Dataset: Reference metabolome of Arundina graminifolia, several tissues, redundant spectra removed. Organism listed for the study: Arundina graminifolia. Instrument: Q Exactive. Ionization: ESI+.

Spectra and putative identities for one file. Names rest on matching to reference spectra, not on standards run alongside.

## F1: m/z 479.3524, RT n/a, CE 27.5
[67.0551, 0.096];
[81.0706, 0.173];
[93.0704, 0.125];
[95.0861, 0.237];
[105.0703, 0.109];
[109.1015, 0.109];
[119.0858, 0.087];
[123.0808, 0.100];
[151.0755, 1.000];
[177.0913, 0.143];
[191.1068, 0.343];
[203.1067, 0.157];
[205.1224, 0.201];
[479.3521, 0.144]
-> Ion formula C32H47O3+; adduct and structure open. Confidence 0.98.

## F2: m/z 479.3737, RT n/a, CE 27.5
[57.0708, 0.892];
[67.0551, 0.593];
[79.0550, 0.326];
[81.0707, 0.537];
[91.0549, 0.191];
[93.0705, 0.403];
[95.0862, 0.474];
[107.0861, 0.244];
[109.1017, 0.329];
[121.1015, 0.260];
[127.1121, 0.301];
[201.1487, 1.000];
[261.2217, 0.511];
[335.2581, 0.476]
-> Fragments: 201.1487 C11H21O3+, 57.0708 C4H9+. Likely formula C29H50O5 ([M+H]+, ion C29H51O5+). Class: Glycerolipids. Confidence 1.00.

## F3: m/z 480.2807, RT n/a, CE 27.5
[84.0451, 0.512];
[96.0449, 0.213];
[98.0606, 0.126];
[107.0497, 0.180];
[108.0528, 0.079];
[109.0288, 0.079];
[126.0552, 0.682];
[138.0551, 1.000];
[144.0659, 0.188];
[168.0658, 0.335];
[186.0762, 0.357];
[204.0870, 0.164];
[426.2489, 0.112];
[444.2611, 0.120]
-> Likely formula C22H41NO10 ([M+H]+, ion C22H42NO10+). Confidence 0.98.

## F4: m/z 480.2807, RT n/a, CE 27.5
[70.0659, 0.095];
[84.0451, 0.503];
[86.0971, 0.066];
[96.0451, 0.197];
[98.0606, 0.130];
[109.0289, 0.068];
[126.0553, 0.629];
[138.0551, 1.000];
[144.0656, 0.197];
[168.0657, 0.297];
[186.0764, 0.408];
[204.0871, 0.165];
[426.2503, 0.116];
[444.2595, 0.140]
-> Likely formula C22H41NO10 ([M+H]+, ion C22H42NO10+). Confidence 0.98.

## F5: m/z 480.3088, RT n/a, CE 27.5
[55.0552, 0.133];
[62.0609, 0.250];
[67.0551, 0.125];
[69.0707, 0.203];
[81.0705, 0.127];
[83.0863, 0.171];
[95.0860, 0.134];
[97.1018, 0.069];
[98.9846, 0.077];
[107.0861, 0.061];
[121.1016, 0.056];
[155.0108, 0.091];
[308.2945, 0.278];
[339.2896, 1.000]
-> Fragments are those of a lysophosphatidylethanolamine. Mass fits LPE 18:1, C23H46NO7P, as [M+H]+. Double-bond position and branching are not determined.

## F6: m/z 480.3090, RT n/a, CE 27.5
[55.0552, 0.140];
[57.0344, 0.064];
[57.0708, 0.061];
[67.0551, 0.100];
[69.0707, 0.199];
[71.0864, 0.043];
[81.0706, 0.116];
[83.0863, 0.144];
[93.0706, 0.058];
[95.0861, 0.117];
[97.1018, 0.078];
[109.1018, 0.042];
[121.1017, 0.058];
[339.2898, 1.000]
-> Level 3: LPE 18:1 | C23H46NO7P | [M+H]+.

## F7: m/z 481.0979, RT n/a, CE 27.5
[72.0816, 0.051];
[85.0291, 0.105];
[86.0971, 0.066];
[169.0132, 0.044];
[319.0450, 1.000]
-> C21H20O13, [M+H]+: Myricetin-3-O-galactoside or an isomer (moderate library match). O=c1c(OC2OC(CO)C(O)C(O)C2O)c(-c2cc(O)c(O)c(O)c2)oc2cc(O)cc(O)c12 Alternative with the same formula: Gossypin (O=c1c(O)c(-c2ccc(O)c(O)c2)oc2c(OC3OC(CO)C(O)C(O)C3O)c(O)cc(O)c12). Compound class: Phenylpropanoids and polyketides > Flavonoids.

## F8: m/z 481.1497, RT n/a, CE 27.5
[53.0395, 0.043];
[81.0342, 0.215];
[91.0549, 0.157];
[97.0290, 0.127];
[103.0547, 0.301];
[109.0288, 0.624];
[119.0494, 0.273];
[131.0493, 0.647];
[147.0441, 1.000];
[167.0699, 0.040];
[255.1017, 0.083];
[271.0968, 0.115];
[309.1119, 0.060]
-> The ion is best explained as C26H25O9+.

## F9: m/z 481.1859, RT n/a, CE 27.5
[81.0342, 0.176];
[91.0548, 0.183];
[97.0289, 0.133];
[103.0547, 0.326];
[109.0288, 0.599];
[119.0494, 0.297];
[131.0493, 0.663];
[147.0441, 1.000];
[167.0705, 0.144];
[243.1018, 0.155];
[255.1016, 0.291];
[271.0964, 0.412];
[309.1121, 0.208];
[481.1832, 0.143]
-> Peaks explained: 147.0441 C9H7O2+, 131.0493 C9H7O+, 109.0288 C6H5O2+. The ion is best explained as C27H29O8+.

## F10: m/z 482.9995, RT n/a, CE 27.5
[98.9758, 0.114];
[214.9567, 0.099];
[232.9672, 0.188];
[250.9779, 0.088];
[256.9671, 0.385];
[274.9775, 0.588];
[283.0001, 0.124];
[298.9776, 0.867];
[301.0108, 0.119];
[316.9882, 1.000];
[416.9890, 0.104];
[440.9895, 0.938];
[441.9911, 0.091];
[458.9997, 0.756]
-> No confident match or formula.

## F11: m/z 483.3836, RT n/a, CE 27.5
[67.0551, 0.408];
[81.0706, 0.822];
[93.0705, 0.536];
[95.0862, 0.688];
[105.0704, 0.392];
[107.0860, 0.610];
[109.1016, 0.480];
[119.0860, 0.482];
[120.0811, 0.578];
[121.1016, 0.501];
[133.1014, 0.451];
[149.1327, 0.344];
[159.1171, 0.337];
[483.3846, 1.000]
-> C32H50O3, [M+H]+: C=C(C)C1CCC2(COC(C)=O)CCC3(C)C(CCC4C5(C)CCC(=O)C(C)(C)C5CCC43C)C12 or an isomer (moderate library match). (Lipids and lipid-like molecules > Prenol lipids)

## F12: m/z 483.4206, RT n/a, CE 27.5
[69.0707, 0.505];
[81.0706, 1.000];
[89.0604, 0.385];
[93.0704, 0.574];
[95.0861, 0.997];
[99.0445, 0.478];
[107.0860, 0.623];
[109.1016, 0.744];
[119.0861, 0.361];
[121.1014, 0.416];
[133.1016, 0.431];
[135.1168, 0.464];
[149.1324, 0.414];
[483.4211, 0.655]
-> Peaks explained: 109.1016 C8H13+, 107.0860 C8H11+, 95.0861 C7H11+, 93.0704 C7H9+, 81.0706 C6H9+, 69.0707 C5H9+. Ion formula C33H55O2+; adduct and structure open. Confidence 0.97.
